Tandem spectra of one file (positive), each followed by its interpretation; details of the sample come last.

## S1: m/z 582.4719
(115.0389, 3)  (123.1168, 16)(C9H15+)  (311.2943, 9)(C20H39O2+)  (328.3210, 3)  (368.3521, 100)(C23H46NO2+)  (394.3679, 5)(C25H48NO2+)  (582.4728, 22)(C34H64NO6+ (precursor))
Annotation: Ion formula C34H64NO6+; adduct and structure open. RT 1162 s.

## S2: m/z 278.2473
(95.0852, 14)(C7H11+)  (107.0853, 4)(C8H11+)  (109.1010, 16)(C8H13+)  (121.1011, 7)(C9H13+)  (123.1168, 16)(C9H15+)  (128.1071, 4)  (135.1168, 9)(C10H15+)  (137.1324, 10)(C10H17+)  (147.1170, 4)(C11H15+)  (149.1324, 12)(C11H17+)  (151.1480, 5)(C11H19+)  (156.1382, 4)  (159.1167, 5)  (161.1322, 5)(C12H17+)  (163.1480, 13)(C12H19+)  (173.1326, 6)  (177.1636, 8)(C13H21+)  (187.1482, 5)  (233.2265, 4)(C17H29+)  (243.2105, 37)(C18H27+)  (261.2213, 100)(C18H29O+)  (278.2475, 93)(C18H32NO+ (precursor))
Annotation: Ion formula C18H32NO+; adduct and structure open. RT 440 s.

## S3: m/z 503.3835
(91.0539, 100)(C7H7+)  (102.0547, 3)  (108.0806, 80)(C7H10N+)  (112.0392, 9)(C5H6NO2+)  (130.0498, 13)(C5H8NO3+)  (177.1022, 10)(C10H13N2O+)  (195.1128, 4)(C10H15N2O2+)  (219.1128, 41)(C12H15N2O2+)  (237.1234, 8)(C12H17N2O3+)  (443.3629, 20)(C28H47N2O2+)
Annotation: C30H51N2O4+; most likely C30H50N2O4 as [M+H]+. No structure assigned. RT 764 s.
Possible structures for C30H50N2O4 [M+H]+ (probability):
- CCCCCCCCCCCCCCCCCC(=O)OCC(NC(C)=O)C(=O)NCc1ccccc1 (in silico): 17%
- none of these: 83%

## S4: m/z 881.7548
(95.0852, 1)(C7H11+)  (97.1009, 1)  (109.1010, 1)(C8H13+)  (121.1011, 1)  (135.1168, 1)(C10H15+)  (239.2367, 1)(C16H31O+)  (265.2523, 2)(C18H33O+)  (575.5036, 1)(C37H67O4+)  (577.5186, 16)(C37H69O4+)  (578.5224, 2)  (579.5320, 1)(C35H72NaO4+)  (597.4849, 2)(C37H66NaO4+)  (599.5007, 16)(C37H68NaO4+)  (600.5045, 2)  (601.5164, 1)(C37H70NaO4+)  (603.5342, 10)(C39H71O4+)  (604.5380, 1)  (625.5162, 11)(C39H70NaO4+)  (626.5212, 2)  (881.7556, 100)(C55H102NaO6+ (precursor))
Annotation: C55H102NaO6+; most likely C55H102O6 as [M+Na]+. No structure assigned. Likely class: Glycerolipids. RT 1687 s.

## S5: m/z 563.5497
(95.0852, 8)(C7H11+)  (97.1009, 11)(C7H13+)  (100.0755, 5)(C5H10NO+)  (109.1010, 8)(C8H13+)  (111.1167, 8)(C8H15+)  (114.0913, 8)(C6H12NO+)  (121.1010, 7)(C9H13+)  (123.1167, 5)(C9H15+)  (128.1071, 8)(C7H14NO+)  (135.1168, 11)(C10H15+)  (139.1115, 5)(C9H15O+)  (142.1226, 5)(C8H16NO+)  (149.1325, 10)(C11H17+)  (156.1382, 5)(C9H18NO+)  (163.1479, 6)(C12H19+)  (177.1639, 5)(C13H21+)  (247.2420, 33)(C18H31+)  (256.0150, 33)  (264.2685, 6)(C18H34N+)  (265.2524, 35)(C18H33O+)  (282.2791, 100)(C18H36NO+)  (325.0376, 5)
Annotation: Ion formula C36H71N2O2+; adduct and structure open. Likely class: Fatty Acyls. RT 570 s.

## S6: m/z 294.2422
(95.0853, 5)(C7H11+)  (107.0854, 6)(C8H11+)  (121.1012, 10)(C9H13+)  (125.0961, 6)(C8H13O+)  (133.1011, 6)(C10H13+)  (135.1168, 9)(C10H15+)  (139.1117, 8)(C9H15O+)  (147.1169, 6)(C11H15+)  (149.1324, 6)(C11H17+)  (151.1118, 7)(C10H15O+)  (161.1324, 7)(C12H17+)  (165.1274, 6)(C11H17O+)  (170.1176, 9)(C9H16NO2+)  (173.1323, 5)  (175.1479, 6)(C13H19+)  (179.1431, 6)(C12H19O+)  (231.2110, 7)(C17H27+)  (241.1950, 9)(C18H25+)  (249.2212, 8)(C17H29O+)  (259.2056, 19)(C18H27O+)  (277.2162, 100)(C18H29O2+)  (294.2423, 44)(C18H32NO2+ (precursor))
Annotation: Ion formula C18H32NO2+; adduct and structure open. RT 194 s.

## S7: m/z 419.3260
(91.0540, 100)(C7H7+)  (92.0572, 4)  (108.0807, 54)(C7H10N+)  (109.0840, 2)  (160.0758, 3)  (164.1071, 9)(C10H14NO+)  (177.1024, 22)(C10H13N2O+)  (209.1287, 57)(C11H17N2O2+)  (210.1321, 4)  (280.2274, 13)(C17H30NO2+)  (284.2586, 54)(C17H34NO2+)  (285.2619, 6)  (312.2535, 5)(C18H34NO3+)  (387.3008, 9)(C24H39N2O2+)
Annotation: C25H43N2O3+; most likely C25H42N2O3 as [M+H]+. No structure assigned. RT 507 s.

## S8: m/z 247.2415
(93.0696, 3)(C7H9+)  (95.0852, 5)(C7H11+)  (97.1010, 1)(C7H13+)  (107.0854, 4)(C8H11+)  (109.1011, 4)(C8H13+)  (111.1168, 1)  (121.1011, 10)(C9H13+)  (123.1168, 2)(C9H15+)  (135.1169, 18)(C10H15+)  (137.1325, 1)(C10H17+)  (149.1325, 15)(C11H17+)  (151.1481, 2)(C11H19+)  (163.1481, 9)(C12H19+)  (165.1637, 3)(C12H21+)  (177.1638, 6)(C13H21+)  (179.1795, 1)(C13H23+)  (191.1795, 5)(C14H23+)  (205.1952, 2)(C15H25+)  (219.2108, 1)  (247.2420, 100)(C18H31+ (precursor))
Annotation: Ion formula C18H31+; adduct and structure open. May be an in-source fragment of S5. RT 573 s.

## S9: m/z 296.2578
(93.0696, 8)(C7H9+)  (95.0853, 24)(C7H11+)  (107.0855, 13)(C8H11+)  (109.1011, 29)(C8H13+)  (119.0855, 9)(C9H11+)  (121.1011, 29)(C9H13+)  (123.1168, 13)(C9H15+)  (127.1118, 43)(C8H15O+)  (135.1169, 46)(C10H15+)  (137.1326, 10)(C10H17+)  (139.0755, 7)(C8H11O2+)  (149.1325, 21)(C11H17+)  (151.1482, 9)(C11H19+)  (153.1274, 12)(C10H17O+)  (163.1483, 7)(C12H19+)  (167.1431, 21)(C11H19O+)  (169.1224, 16)(C10H17O2+)  (233.2265, 65)(C17H29+)  (243.2106, 26)(C18H27+)  (261.2215, 50)(C18H29O+)  (279.2319, 100)(C18H31O2+)  (296.2583, 33)(C18H34NO2+ (precursor))
Annotation: Ion formula C18H34NO2+; adduct and structure open. RT 232 s.

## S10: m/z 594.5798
(310.3106, 100)(C20H40NO+)  (311.3151, 21)  (328.3211, 42)(C20H42NO2+)  (329.3243, 10)
Annotation: C38H76NO3+; most likely C38H75NO3 as [M+H]+. No structure assigned. Likely class: Fatty Acyls. RT 1459 s.
Possible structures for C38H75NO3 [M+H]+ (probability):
- 2-(octadecanoylamino)ethyl octadecanoate, CCCCCCCCCCCCCCCCCC(=O)NCCOC(=O)CCCCCCCCCCCCCCCCC: 18%
- N-(2-hydroxyethyl)-N-octadecanoyloctadecanamide, CCCCCCCCCCCCCCCCCC(=O)N(CCO)C(=O)CCCCCCCCCCCCCCCCC: 3%
- none of these: 79%

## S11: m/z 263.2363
(95.0853, 10)(C7H11+)  (97.1009, 1)(C7H13+)  (107.0855, 2)(C8H11+)  (109.1011, 11)(C8H13+)  (113.0959, 1)(C7H13O+)  (119.0855, 1)(C9H11+)  (121.1012, 3)(C9H13+)  (123.1169, 8)(C9H15+)  (133.1012, 2)(C10H13+)  (135.1170, 3)(C10H15+)  (137.1326, 5)(C10H17+)  (147.1170, 3)(C11H15+)  (149.1325, 3)(C11H17+)  (151.1482, 3)(C11H19+)  (161.1325, 3)(C12H17+)  (163.1482, 3)(C12H19+)  (165.1639, 3)(C12H21+)  (175.1480, 2)(C13H19+)  (179.1797, 1)(C13H23+)  (189.1639, 2)(C14H21+)  (245.2266, 19)(C18H29+)  (263.2371, 100)(C18H31O+ (precursor))
Annotation: Ion formula C18H31O+; adduct and structure open. Likely class: Fatty Acyls. RT 503 s.

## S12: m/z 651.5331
(91.0538, 42)(C7H7+)  (93.0695, 29)(C7H9+)  (95.0851, 49)(C7H11+)  (97.1007, 16)(C7H13+)  (105.0696, 28)(C8H9+)  (107.0854, 15)(C8H11+)  (109.1009, 35)(C8H13+)  (117.0696, 26)(C9H9+)  (119.0854, 32)(C9H11+)  (121.1008, 13)(C9H13+)  (123.1166, 17)(C9H15+)  (129.0698, 14)(C10H9+)  (131.0853, 41)(C10H11+)  (133.1010, 21)(C10H13+)  (143.0853, 11)(C11H11+)  (145.1010, 26)(C11H13+)  (147.1164, 10)(C11H15+)  (157.1012, 10)(C12H13+)  (159.1166, 18)(C12H15+)  (171.1164, 10)(C13H15+)  (341.3045, 16)(C21H41O3+)  (651.5349, 100)(C43H71O4+ (precursor))
Annotation: C43H71O4+; most likely C43H72O5 as [M+H-H2O]+. No structure assigned. Likely class: Glycerolipids. RT 1040 s.

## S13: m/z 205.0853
(93.0694, 87)(C7H9+)  (107.0853, 100)(C8H11+)  (109.1013, 31)  (121.1010, 72)(C9H13+)  (135.1166, 58)  (140.9795, 17)  (149.1318, 67)  (205.0847, 22)(C12H13O3+ (precursor))
Annotation: Ion formula C12H13O3+; adduct and structure open. RT 1739 s.

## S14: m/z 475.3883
(91.0539, 100)(C7H7+)  (108.0806, 56)(C7H10N+)  (160.0757, 3)  (164.1070, 7)(C10H14NO+)  (177.1022, 20)(C10H13N2O+)  (209.1285, 56)(C11H17N2O2+)  (336.2896, 11)(C21H38NO2+)  (340.3209, 52)(C21H42NO2+)  (368.3156, 4)(C22H42NO3+)  (443.3628, 11)(C28H47N2O2+)  (457.3787, 2)
Annotation: C29H51N2O3+; most likely C29H50N2O3 as [M+H]+. No structure assigned. RT 751 s.
Possible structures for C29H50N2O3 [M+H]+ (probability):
- CCCCCCCCCCCCCCCCCC(=O)NC(COC)C(=O)NCc1ccccc1 (in silico): 21%
- none of these: 79%

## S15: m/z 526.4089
(102.0911, 3)  (115.0389, 3)  (123.1168, 18)(C9H15+)  (255.2320, 12)(C16H31O2+)  (272.2584, 4)  (312.2897, 100)(C19H38NO2+)  (338.3056, 5)(C21H40NO2+)  (526.4102, 16)(C30H56NO6+ (precursor))
Annotation: The ion is best explained as C30H56NO6+. RT 870 s.

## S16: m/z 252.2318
(95.0853, 14)(C7H11+)  (97.1009, 4)(C7H13+)  (109.1011, 12)(C8H13+)  (114.0912, 7)(C6H12NO+)  (119.0854, 5)(C9H11+)  (121.1011, 8)(C9H13+)  (123.1168, 10)(C9H15+)  (128.1069, 6)(C7H14NO+)  (133.1012, 9)(C10H13+)  (135.1169, 8)(C10H15+)  (137.1325, 10)(C10H17+)  (142.1226, 5)(C8H16NO+)  (147.1168, 8)  (151.1481, 10)(C11H19+)  (156.1383, 6)(C9H18NO+)  (161.1324, 9)  (175.1480, 4)(C13H19+)  (191.1794, 4)(C14H23+)  (193.1951, 9)(C14H25+)  (217.1950, 63)(C16H25+)  (235.2055, 68)(C16H27O+)  (252.2321, 100)(C16H30NO+ (precursor))
Annotation: Ion formula C16H30NO+; adduct and structure open. RT 279 s.

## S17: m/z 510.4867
(254.2478, 18)(C16H32NO+)  (272.2585, 7)(C16H34NO2+)  (282.2791, 100)(C18H36NO+)  (283.2631, 3)  (300.2895, 33)(C18H38NO2+)
Annotation: C32H64NO3+; most likely C32H63NO3 as [M+H]+. No structure assigned. RT 1238 s.
Possible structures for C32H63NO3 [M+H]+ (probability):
- 2-(hexadecanoylamino)ethyl tetradecanoate, CCCCCCCCCCCCCCCC(=O)NCCOC(=O)CCCCCCCCCCCCC: 24%
- N-(2-hydroxyethyl)-N-tetradecanoylhexadecanamide, CCCCCCCCCCCCCCCC(=O)N(CCO)C(=O)CCCCCCCCCCCCC: 6%
- CCCCCCCCCCCCCCCC(=O)OCCNC(=O)CCCCCCCCCCCCC (in silico): 3%
- none of these: 67%

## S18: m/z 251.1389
(91.0539, 100)(C7H7+ benzyl/tropylium)  (108.0806, 70)(C7H10N+)  (112.0391, 5)(C5H6NO2+)  (116.0705, 93)(C5H10NO2+)  (144.0655, 20)(C6H10NO3+)  (164.1066, 3)(C10H14NO+)  (177.1022, 18)(C10H13N2O+)  (209.1285, 17)(C11H17N2O2+)  (219.1129, 6)(C12H15N2O2+)
Annotation: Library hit: Lacosamide; C13H18N2O3; [M+H]+; c1ccc(CNC(=O)C(COC)NC(C)=O)cc1. RT 139 s.

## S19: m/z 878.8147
(95.0852, 17)(C7H11+)  (97.1009, 9)(C7H13+)  (109.1010, 12)(C8H13+)  (111.1167, 5)(C8H15+)  (121.1010, 5)(C9H13+)  (123.1167, 7)(C9H15+)  (135.1169, 6)(C10H15+)  (137.1324, 5)(C10H17+)  (149.1323, 3)  (151.1480, 3)  (165.1633, 2)  (239.2367, 10)(C16H31O+)  (247.2417, 5)(C18H31+)  (265.2523, 14)(C18H33O+)  (267.2677, 7)(C18H35O+)  (313.2737, 3)  (339.2891, 3)  (341.3044, 3)  (577.5183, 100)(C37H69O4+)  (579.5338, 88)(C37H71O4+)  (605.5499, 99)(C39H73O4+)  (606.5524, 2)
Annotation: triacylglycerol; TG 52:1; C55H104O6; [M+NH4]+. RT 1711 s.

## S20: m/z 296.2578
(95.0853, 19)(C7H11+)  (107.0854, 6)(C8H11+)  (109.1011, 18)(C8H13+)  (113.0960, 7)(C7H13O+)  (121.1011, 11)(C9H13+)  (123.1168, 10)(C9H15+)  (127.1118, 8)(C8H15O+)  (133.1012, 6)(C10H13+)  (135.1169, 16)(C10H15+)  (137.1324, 7)(C10H17+)  (147.1169, 7)(C11H15+)  (149.1325, 11)(C11H17+)  (153.1275, 12)(C10H17O+)  (161.1325, 8)(C12H17+)  (163.1481, 5)(C12H19+)  (167.1432, 7)(C11H19O+)  (233.2265, 17)(C17H29+)  (243.2107, 17)(C18H27+)  (251.2371, 9)(C17H31O+)  (261.2214, 30)(C18H29O+)  (279.2318, 100)(C18H31O2+)  (296.2583, 19)(C18H34NO2+ (precursor))
Annotation: Ion formula C18H34NO2+; adduct and structure open. RT 204 s.

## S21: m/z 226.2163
(95.0853, 5)(C7H11+)  (97.0646, 3)(C6H9O+)  (97.1009, 6)(C7H13+)  (100.0755, 5)(C5H10NO+)  (107.0854, 2)(C8H11+)  (109.1011, 6)(C8H13+)  (111.0804, 4)(C7H11O+)  (111.1167, 7)(C8H15+)  (114.0913, 8)(C6H12NO+)  (121.1011, 6)(C9H13+)  (123.1168, 3)(C9H15+)  (125.0961, 4)(C8H13O+)  (128.1070, 6)(C7H14NO+)  (135.1169, 10)  (139.1118, 4)(C9H15O+)  (142.1227, 4)(C8H16NO+)  (149.1325, 5)(C11H17+)  (156.1383, 4)(C9H18NO+)  (170.1540, 3)(C10H20NO+)  (191.1795, 37)(C14H23+)  (209.1900, 28)(C14H25O+)  (226.2167, 100)(C14H28NO+ (precursor))
Annotation: Ion formula C14H28NO+; adduct and structure open. Likely class: Fatty Acyls. RT 389 s.

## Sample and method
Mass spectrometer: LTQ Velos ETD
Run type: pooled QC
Method: lipidomics LC-MS/MS positive mode
Project: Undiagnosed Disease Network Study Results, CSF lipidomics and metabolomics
Keywords: metabolomics, lipidomics, rare disease, undiagnosed diseases, cerebrospinal fluid
